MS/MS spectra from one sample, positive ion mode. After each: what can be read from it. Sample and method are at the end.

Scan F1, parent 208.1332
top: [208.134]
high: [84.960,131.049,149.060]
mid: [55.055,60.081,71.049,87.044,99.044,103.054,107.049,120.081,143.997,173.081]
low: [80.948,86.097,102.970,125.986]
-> Composition C12H18NO2+; not identified further. Estimated probability 1.00. Eluted at 0.5 min.
Assigned peaks: 55.055: C4H7+ | 60.081: C3H10N+ | 71.049: C4H7O+ | 86.097: C5H12N+ | 87.044: C4H7O2+ | 99.044: C5H7O2+ | 103.054: C8H7+ | 107.049: C7H7O+ | 120.081: C8H10N+ loss of C4H8O2 | 131.049: C9H7O+ loss of C3H11NO | 149.060: C9H9O2+ loss of C3H9N | 208.134: C12H18NO2+ precursor

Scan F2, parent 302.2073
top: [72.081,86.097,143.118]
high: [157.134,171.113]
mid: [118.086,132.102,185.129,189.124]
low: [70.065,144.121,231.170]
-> C14H28N3O4+; most likely C14H27N3O4 as [M+H]+. No structure assigned. Estimated probability 0.99. Eluted at 1.7 min.
Assigned peaks: 72.081: C4H10N+ | 86.097: C5H12N+ | 118.086: C5H12NO2+ | 132.102: C6H14NO2+ | 143.118: C7H15N2O+ | 157.134: C8H17N2O+ | 171.113: C8H15N2O2+ | 185.129: C9H17N2O2+ | 189.124: C8H17N2O3+
Possible structures for C14H27N3O4 [M+H]+ (probability): Ala-Val-Ile, CCC(C)C(NC(=O)C(NC(=O)C(C)N)C(C)C)C(=O)O: 0.18 | Ala-Val-Leu, CC(C)CC(NC(=O)C(NC(=O)C(C)N)C(C)C)C(=O)O: 0.12 | something else: 0.70

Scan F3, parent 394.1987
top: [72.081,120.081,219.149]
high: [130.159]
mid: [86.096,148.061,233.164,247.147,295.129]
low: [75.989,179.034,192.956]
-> C19H28N3O6+; most likely C19H27N3O6 as [M+H]+. No structure assigned. Estimated probability 0.97. Eluted at 1.4 min.
Assigned peaks: 72.081: C4H10N+ | 86.096: C5H12N+ | 120.081: C8H10N+ | 130.159: C8H20N+ | 148.061: C5H10NO4+ | 179.034: C9H7O4+ | 219.149: C13H19N2O+ | 233.164: C14H21N2O+ | 295.129: C14H19N2O5+ loss of C5H9NO
Possible structures for C19H27N3O6 [M+H]+ (probability): Phe-Val-Glu, CC(C)C(NC(=O)C(N)Cc1ccccc1)C(=O)NC(CCC(=O)O)C(=O)O: 0.23 | Val-Phe-Glu, CC(C)C(N)C(=O)NC(Cc1ccccc1)C(=O)NC(CCC(=O)O)C(=O)O: 0.05 | something else: 0.72

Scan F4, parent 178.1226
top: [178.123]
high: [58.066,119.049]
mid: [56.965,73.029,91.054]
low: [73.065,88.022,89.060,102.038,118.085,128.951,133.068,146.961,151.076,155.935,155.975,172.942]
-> Composition C11H16NO+; not identified further. Estimated probability 1.00. Eluted at 1.4 min.
Assigned peaks: 58.066: C3H8N+ | 73.065: C4H9O+ | 91.054: C7H7+ loss of C4H9NO | 119.049: C8H7O+ loss of C3H9N | 178.123: C11H16NO+ precursor
Possible structures for C11H16NO [M]+ (probability): trimethyl(phenacyl)azanium, C[N+](C)(C)CC(=O)c1ccccc1: 0.40 | (2-formylphenyl)methyl-trimethylazanium, C[N+](C)(C)Cc1ccccc1C=O: 0.14 | (3-formylphenyl)methyl-trimethylazanium, C[N+](C)(C)Cc1cccc(C=O)c1: 0.10 | (4-formylphenyl)methyl-trimethylazanium, C[N+](C)(C)Cc1ccc(C=O)cc1: 0.03 | something else: 0.33

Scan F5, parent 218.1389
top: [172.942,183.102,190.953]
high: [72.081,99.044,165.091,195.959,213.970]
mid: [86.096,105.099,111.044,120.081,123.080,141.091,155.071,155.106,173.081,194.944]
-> Composition C10H20NO4+; not identified further. Estimated probability 0.99. Eluted at 1.4 min.
Assigned peaks: 99.044: C5H7O2+ | 111.044: C6H7O2+ | 123.080: C8H11O+ loss of C2H9NO3 | 141.091: C8H13O2+ loss of C2H7NO2 | 155.071: C8H11O3+ loss of C2H9NO | 155.106: C9H15O2+ loss of CH5NO2 | 165.091: C10H13O2+ loss of 2 H2O + NH3 | 173.081: C8H13O4+ loss of C2H7N | 183.102: C10H15O3+ loss of H2O + NH3

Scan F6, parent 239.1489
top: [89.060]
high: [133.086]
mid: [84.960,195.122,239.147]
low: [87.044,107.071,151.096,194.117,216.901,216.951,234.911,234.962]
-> Composition C10H23O6+; not identified further. May be an in-source fragment. Estimated probability 1.00. Eluted at 0.7 min.
Assigned peaks: 89.060: C4H9O2+ | 133.086: C6H13O3+ | 195.122: C8H19O5+ loss of C2H4O | 239.147: C10H23O6+ precursor

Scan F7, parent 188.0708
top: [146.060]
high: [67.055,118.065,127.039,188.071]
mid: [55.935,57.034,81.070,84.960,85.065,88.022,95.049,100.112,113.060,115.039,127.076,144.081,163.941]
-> Composition C11H10NO2+; not identified further. May be an in-source fragment. Estimated probability 0.97. Eluted at 0.8 min.
Assigned peaks: 57.034: C3H5O+ | 67.055: C5H7+ | 95.049: C6H7O+ loss of C5H3NO | 118.065: C8H8N+ loss of C3H2O2 | 144.081: C10H10N+ loss of CO2 | 146.060: C9H8NO+ loss of C2H2O | 188.071: C11H10NO2+ precursor

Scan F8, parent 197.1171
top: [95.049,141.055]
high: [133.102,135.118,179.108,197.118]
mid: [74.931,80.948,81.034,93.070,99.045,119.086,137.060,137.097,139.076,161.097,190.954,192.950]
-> Composition C11H17O3+; not identified further. Estimated probability 1.00. Eluted at 0.7 min.
Assigned peaks: 81.034: C5H5O+ | 93.070: C7H9+ | 95.049: C6H7O+ | 99.045: C5H7O2+ loss of C6H10O | 119.086: C9H11+ loss of C2H6O3 | 133.102: C10H13+ loss of CH2O2 + H2O | 135.118: C10H15+ loss of CH2O3 | 137.060: C8H9O2+ loss of C3H8O | 137.097: C9H13O+ loss of C2H4O2 | 139.076: C8H11O2+ loss of C3H6O | 141.055: C7H9O3+ loss of C4H8 | 161.097: C11H13O+ loss of 2 H2O | 179.108: C11H15O2+ loss of H2O | 197.118: C11H17O3+ precursor

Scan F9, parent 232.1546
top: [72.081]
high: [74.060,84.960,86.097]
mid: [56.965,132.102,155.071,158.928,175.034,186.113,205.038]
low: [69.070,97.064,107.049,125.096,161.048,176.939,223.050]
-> Composition C11H22NO4+; not identified further. Estimated probability 1.00. Eluted at 1.3 min.
Assigned peaks: 72.081: C4H10N+ | 74.060: C3H8NO+ | 86.097: C5H12N+ | 97.064: C6H9O+ | 107.049: C7H7O+ | 125.096: C8H13O+ | 132.102: C6H14NO2+ | 155.071: C8H11O3+ loss of C3H11NO | 186.113: C9H16NO3+ loss of C2H6O

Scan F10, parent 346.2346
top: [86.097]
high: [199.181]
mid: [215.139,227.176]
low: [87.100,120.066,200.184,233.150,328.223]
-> C16H32N3O5+; most likely C16H31N3O5 as [M+H]+. No structure assigned. Estimated probability 1.00. Eluted at 1.5 min.
Assigned peaks: 86.097: C5H12N+ | 199.181: C11H23N2O+ | 215.139: C10H19N2O3+ | 227.176: C12H23N2O2+ | 233.150: C10H21N2O4+

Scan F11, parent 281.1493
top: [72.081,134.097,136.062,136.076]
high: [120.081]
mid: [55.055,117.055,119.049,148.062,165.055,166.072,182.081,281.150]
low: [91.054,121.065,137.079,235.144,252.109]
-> C14H21N2O4+; most likely C14H20N2O4 as [M+H]+. No structure assigned. Estimated probability 0.94. Eluted at 0.5 min.
Assigned peaks: 55.055: C4H7+ | 72.081: C4H10N+ | 91.054: C7H7+ | 117.055: C5H9O3+ | 119.049: C8H7O+ | 120.081: C8H10N+ | 134.097: C9H12N+ | 136.076: C8H10NO+ | 165.055: C9H9O3+ | 182.081: C9H12NO3+ loss of C5H9NO | 235.144: C13H19N2O2+ loss of CH2O2 | 281.150: C14H21N2O4+ precursor
Possible structures for C14H20N2O4 [M+H]+ (probability): Val-Tyr, CC(C)C(N)C(=O)NC(Cc1ccc(O)cc1)C(=O)O: 0.11 | something else: 0.89

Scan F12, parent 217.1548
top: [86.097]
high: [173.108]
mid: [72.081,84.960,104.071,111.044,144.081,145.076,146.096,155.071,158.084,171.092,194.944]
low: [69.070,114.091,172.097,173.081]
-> C10H21N2O3+; most likely C10H20N2O3 as [M+H]+. No structure assigned. Estimated probability 0.97. Eluted at 1.1 min.
Assigned peaks: 72.081: C4H10N+ | 86.097: C5H12N+ | 104.071: C4H10NO2+ | 111.044: C6H7O2+ | 146.096: C10H12N+ loss of H9NO3

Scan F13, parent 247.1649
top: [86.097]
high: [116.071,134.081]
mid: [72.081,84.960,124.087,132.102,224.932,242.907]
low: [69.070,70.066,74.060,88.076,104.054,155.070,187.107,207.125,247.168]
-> C11H23N2O4+; most likely C11H22N2O4 as [M+H]+. No structure assigned. Estimated probability 0.95. Eluted at 0.8 min.
Assigned peaks: 69.070: C5H9+ | 72.081: C4H10N+ | 74.060: C3H8NO+ | 86.097: C5H12N+ | 88.076: C4H10NO+ | 116.071: C5H10NO2+ | 132.102: C6H14NO2+ | 134.081: C5H12NO3+ | 247.168: C11H23N2O4+ precursor
Possible structures for C11H22N2O4 [M+H]+ (probability): CCC(C)C(N)C(=O)NC(C(=O)OC)C(C)O (in silico): 0.10 | something else: 0.90

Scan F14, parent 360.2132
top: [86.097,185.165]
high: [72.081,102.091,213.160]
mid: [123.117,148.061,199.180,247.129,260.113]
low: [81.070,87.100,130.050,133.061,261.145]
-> C16H30N3O6+; most likely C16H29N3O6 as [M+H]+. No structure assigned. Estimated probability 0.97. Eluted at 0.6 min.
Assigned peaks: 72.081: C4H10N+ | 86.097: C5H12N+ | 102.091: C5H12NO+ | 123.117: C9H15+ | 148.061: C5H10NO4+ | 185.165: C10H21N2O+ | 199.180: C11H23N2O+ | 213.160: C11H21N2O2+ | 247.129: C10H19N2O5+ | 260.113: C11H18NO6+

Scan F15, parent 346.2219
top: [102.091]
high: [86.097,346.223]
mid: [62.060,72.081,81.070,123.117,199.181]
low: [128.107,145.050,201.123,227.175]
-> C17H32NO6+; most likely C17H31NO6 as [M+H]+. No structure assigned. Estimated probability 0.96. Eluted at 1.2 min.
Assigned peaks: 62.060: C2H8NO+ | 72.081: C4H10N+ | 81.070: C6H9+ | 86.097: C5H12N+ | 102.091: C5H12NO+ | 123.117: C9H15+ | 128.107: C7H14NO+ | 145.050: C6H9O4+ | 346.223: C17H32NO6+ precursor
Possible structures for C17H31NO6 [M+H]+ (probability): CC1(C)CC(OC(=O)CCC(=O)OCCO)CC(C)(C)N1CCO (in silico): 0.16 | CC1(C)CC(OCCOC(=O)CCC(=O)O)CC(C)(C)N1CCO (in silico): 0.05 | something else: 0.79

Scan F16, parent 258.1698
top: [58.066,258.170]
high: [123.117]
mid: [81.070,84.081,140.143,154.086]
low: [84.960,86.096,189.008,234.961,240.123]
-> C13H24NO4+; most likely C13H23NO4 as [M+H]+. No structure assigned. Estimated probability 0.97. Eluted at 0.7 min.
Assigned peaks: 58.066: C3H8N+ | 81.070: C6H9+ | 84.081: C5H10N+ | 86.096: C5H12N+ | 123.117: C9H15+ | 140.143: C9H18N+ | 154.086: C8H12NO2+ | 258.170: C13H24NO4+ precursor
Possible structures for C13H23NO4 [M+H]+ (probability): 4-oxo-4-(2,2,6,6-tetramethylpiperidin-4-yl)oxybutanoic acid, CC1(C)CC(OC(=O)CCC(=O)O)CC(C)(C)N1: 0.39 | COC(=O)CC(=O)OC1CC(C)(C)NC(C)(C)C1: 0.07 | something else: 0.54

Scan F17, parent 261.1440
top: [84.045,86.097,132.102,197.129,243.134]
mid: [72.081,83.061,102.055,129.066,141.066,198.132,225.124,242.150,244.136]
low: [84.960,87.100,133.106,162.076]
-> C11H21N2O5+; most likely C11H20N2O5 as [M+H]+. No structure assigned. Likely class: Carboxylic acids and derivatives. Estimated probability 0.99. Eluted at 0.6 min.
Assigned peaks: 72.081: C4H10N+ | 83.061: C4H7N2+ | 84.045: C4H6NO+ | 86.097: C5H12N+ | 102.055: C4H8NO2+ | 129.066: C5H9N2O2+ | 132.102: C6H14NO2+ | 141.066: C6H9N2O2+ | 197.129: C10H17N2O2+ loss of CH2O2 + H2O | 225.124: C11H17N2O3+ loss of 2 H2O | 243.134: C11H19N2O4+ loss of H2O
Possible structures for C11H20N2O5 [M+H]+ (probability): glutamylisoleucine, CCC(C)C(NC(=O)C(N)CCC(=O)O)C(=O)O: 0.43 | Glu-Leu, CC(C)CC(NC(=O)C(N)CCC(=O)O)C(=O)O: 0.03 | gamma-Glu-Ile, CCC(C)C(NC(=O)CCC(N)C(=O)O)C(=O)O: 0.03 | something else: 0.51

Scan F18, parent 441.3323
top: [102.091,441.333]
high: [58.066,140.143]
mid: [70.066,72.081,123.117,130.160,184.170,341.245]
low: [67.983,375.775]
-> C24H45N2O5+; most likely C24H44N2O5 as [M+H]+. No structure assigned. Estimated probability 0.96. Eluted at 1.5 min.
Assigned peaks: 58.066: C3H8N+ | 70.066: C4H8N+ | 72.081: C4H10N+ | 102.091: C5H12NO+ | 123.117: C9H15+ | 130.160: C8H20N+ | 140.143: C9H18N+ | 184.170: C11H22NO+ | 341.245: C18H33N2O4+ | 441.333: C24H45N2O5+ precursor
Possible structures for C24H44N2O5 [M+H]+ (probability): CC1(C)CC(OC(=O)CCC(=O)OC2CC(C)(C)N(CCO)C(C)(C)C2)CC(C)(C)N1 (in silico): 0.12 | something else: 0.88

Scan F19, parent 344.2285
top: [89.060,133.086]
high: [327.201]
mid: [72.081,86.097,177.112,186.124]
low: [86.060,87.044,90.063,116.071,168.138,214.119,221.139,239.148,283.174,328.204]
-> C14H30O8, seen as [M+NH4]+; assigned to heptaethylene glycol, OCCOCCOCCOCCOCCOCCOCCO. Likely class: Organooxygen compounds. Estimated probability 0.95. Eluted at 1.6 min.
Assigned peaks: 89.060: C4H9O2+ | 133.086: C6H13O3+ | 168.138: C10H18NO+ | 177.112: C8H17O4+ | 327.201: C14H31O8+ loss of NH3
Possible structures for C14H30O8 [M+NH4]+ (probability): heptaethylene glycol, OCCOCCOCCOCCOCCOCCOCCO: 0.95 | something else: 0.05

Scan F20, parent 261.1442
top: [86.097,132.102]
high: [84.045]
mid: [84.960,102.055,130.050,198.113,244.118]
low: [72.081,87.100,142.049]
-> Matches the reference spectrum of gamma-Glutamylleucine. Formula C11H20N2O5, ion [M+H]+, structure CC(C)CC(NC(=O)CCC(N)C(=O)O)C(=O)O. Isomers are not excluded. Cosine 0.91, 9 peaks. Eluted at 1.0 min.
Assigned peaks: 84.045: C4H6NO+ | 86.097: C5H12N+ | 102.055: C4H8NO2+ | 130.050: C5H8NO3+ | 132.102: C6H14NO2+ | 142.049: C6H8NO3+ | 198.113: C10H16NO3+ loss of CH5NO2 | 244.118: C11H18NO5+ loss of NH3

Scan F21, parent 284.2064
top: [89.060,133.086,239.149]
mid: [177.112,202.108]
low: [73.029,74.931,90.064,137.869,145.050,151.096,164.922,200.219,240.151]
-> C12H30NO6+; most likely C12H26O6 as [M+NH4]+. No structure assigned. Estimated probability 0.92. Eluted at 1.0 min.
Assigned peaks: 89.060: C4H9O2+ | 133.086: C6H13O3+ | 151.096: C6H15O4+ | 239.149: C10H23O6+ loss of C2H7N
Possible structures for C12H26O6 [M+NH4]+ (probability): 3,6,9,12,15-Pentaoxaheptadecan-1-ol, CCOCCOCCOCCOCCOCCO: 0.54 | something else: 0.46

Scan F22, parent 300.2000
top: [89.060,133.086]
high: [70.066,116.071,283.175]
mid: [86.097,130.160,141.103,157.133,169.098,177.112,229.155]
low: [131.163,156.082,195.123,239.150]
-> Composition C12H30NO7+; not identified further. Likely class: Organooxygen compounds. Estimated probability 1.00. Eluted at 1.4 min.
Assigned peaks: 89.060: C4H9O2+ | 133.086: C6H13O3+ | 283.175: C12H27O7+ loss of NH3

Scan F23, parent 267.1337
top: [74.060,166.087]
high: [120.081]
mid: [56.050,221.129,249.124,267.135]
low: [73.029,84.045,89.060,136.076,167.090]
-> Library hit: H-Thr-Phe-OH; C13H18N2O4; [M+H]+; CC(O)C(N)C(=O)NC(Cc1ccccc1)C(=O)O. Eluted at 0.9 min.
Assigned peaks: 56.050: C3H6N+ | 73.029: C3H5O2+ | 74.060: C3H8NO+ | 84.045: C4H6NO+ | 120.081: C8H10N+ phenylalanine immonium | 136.076: C8H10NO+ | 166.087: C9H12NO2+ | 221.129: C12H17N2O2+ loss of CH2O2 | 249.124: C13H17N2O3+ loss of H2O | 267.135: C13H19N2O4+ precursor

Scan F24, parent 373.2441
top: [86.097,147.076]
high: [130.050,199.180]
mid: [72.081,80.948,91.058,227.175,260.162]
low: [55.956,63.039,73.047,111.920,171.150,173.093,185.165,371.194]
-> C17H33N4O5+; most likely C17H32N4O5 as [M+H]+. No structure assigned. Estimated probability 0.94. Eluted at 1.0 min.
Assigned peaks: 72.081: C4H10N+ | 86.097: C5H12N+ | 130.050: C5H8NO3+ | 147.076: C5H11N2O3+ | 171.150: C9H19N2O+ | 199.180: C11H23N2O+ | 227.175: C12H23N2O2+

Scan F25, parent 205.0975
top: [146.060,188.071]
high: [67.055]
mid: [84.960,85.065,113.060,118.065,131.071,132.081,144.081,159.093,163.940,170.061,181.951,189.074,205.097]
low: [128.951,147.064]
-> Level 3: C11H12N2O2 | [M+H]+ | Tryptophan or isomer | NC(Cc1c[nH]c2ccccc12)C(=O)O The spectrum does not separate it from O=C(O)CNCc1c[nH]c2ccccc12. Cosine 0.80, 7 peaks. Eluted at 0.8 min.
Assigned peaks: 118.065: C8H8N+ loss of C3H5NO2 | 132.081: C9H10N+ loss of C2H3NO2 | 144.081: C10H10N+ loss of CH3NO2 | 146.060: C9H8NO+ loss of C2H5NO | 170.061: C11H8NO+ loss of H2O + NH3 | 188.071: C11H10NO2+ loss of NH3 | 205.097: C11H13N2O2+ precursor

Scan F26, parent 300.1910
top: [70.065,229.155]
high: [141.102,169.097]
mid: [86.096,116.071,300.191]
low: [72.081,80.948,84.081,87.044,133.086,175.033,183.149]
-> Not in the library, but it fragments like diprotin A (CCC(C)C(N)C(=O)N1CCCC1C(=O)NC(C(=O)O)C(C)CC) offset by -42.0470 = -C3H6. 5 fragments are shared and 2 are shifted. Ion C14H26N3O4+, neutral C14H25N3O4. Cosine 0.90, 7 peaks. Eluted at 1.1 min.
Assigned peaks: 70.065: C4H8N+ | 72.081: C4H10N+ | 84.081: C5H10N+ | 86.096: C5H12N+ | 116.071: C5H10NO2+ | 141.102: C7H13N2O+ | 169.097: C8H13N2O2+ | 183.149: C10H19N2O+ | 229.155: C11H21N2O3+ loss of C3H5NO | 300.191: C14H26N3O4+ precursor

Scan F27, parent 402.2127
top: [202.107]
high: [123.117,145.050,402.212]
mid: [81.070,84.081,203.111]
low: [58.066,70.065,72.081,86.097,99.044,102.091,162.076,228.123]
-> C19H32NO8+; most likely C19H31NO8 as [M+H]+. No structure assigned. Likely class: Carboxylic acids and derivatives. Estimated probability 0.98. Eluted at 1.6 min.
Assigned peaks: 81.070: C6H9+ | 84.081: C5H10N+ | 86.097: C5H12N+ | 102.091: C5H12NO+ | 123.117: C9H15+ | 145.050: C6H9O4+ | 162.076: C6H12NO4+ | 202.107: C9H16NO4+ | 228.123: C11H18NO4+ | 402.212: C19H32NO8+ precursor
Possible structures for C19H31NO8 [M+H]+ (probability): CC1(C)CC(OC(=O)CCC(=O)O)CC(C)(C)N1CCOC(=O)CCC(=O)O (in silico): 0.22 | something else: 0.78

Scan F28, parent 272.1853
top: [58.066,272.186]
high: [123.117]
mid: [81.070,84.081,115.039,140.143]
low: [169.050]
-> C14H26NO4+; most likely C14H25NO4 as [M+H]+. No structure assigned. Estimated probability 0.98. Eluted at 1.7 min.
Assigned peaks: 58.066: C3H8N+ | 81.070: C6H9+ | 84.081: C5H10N+ | 115.039: C5H7O3+ | 123.117: C9H15+ | 140.143: C9H18N+ | 272.186: C14H26NO4+ precursor
Possible structures for C14H25NO4 [M+H]+ (probability): COC(=O)CCC(=O)OC1CC(C)(C)NC(C)(C)C1: 0.25 | CC1(C)CC(OC(=O)CCCC(=O)O)CC(C)(C)N1: 0.23 | CC(CC(=O)OC1CC(C)(C)NC(C)(C)C1)C(=O)O: 0.04 | something else: 0.48

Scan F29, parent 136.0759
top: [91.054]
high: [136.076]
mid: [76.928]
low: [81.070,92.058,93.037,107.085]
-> Composition C8H10NO+; not identified further. Likely class: Benzene and substituted derivatives. Estimated probability 0.98. Eluted at 1.5 min.
Assigned peaks: 91.054: C7H7+ loss of CH3NO | 136.076: C8H10NO+ precursor

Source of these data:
Source given for the study: environmental samples
Mass spectrometer: Q Exactive
Preparation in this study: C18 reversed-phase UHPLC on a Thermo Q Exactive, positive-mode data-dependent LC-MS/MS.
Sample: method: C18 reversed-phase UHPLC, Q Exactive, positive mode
Dataset: EMP 500 Metabolomics
Tags: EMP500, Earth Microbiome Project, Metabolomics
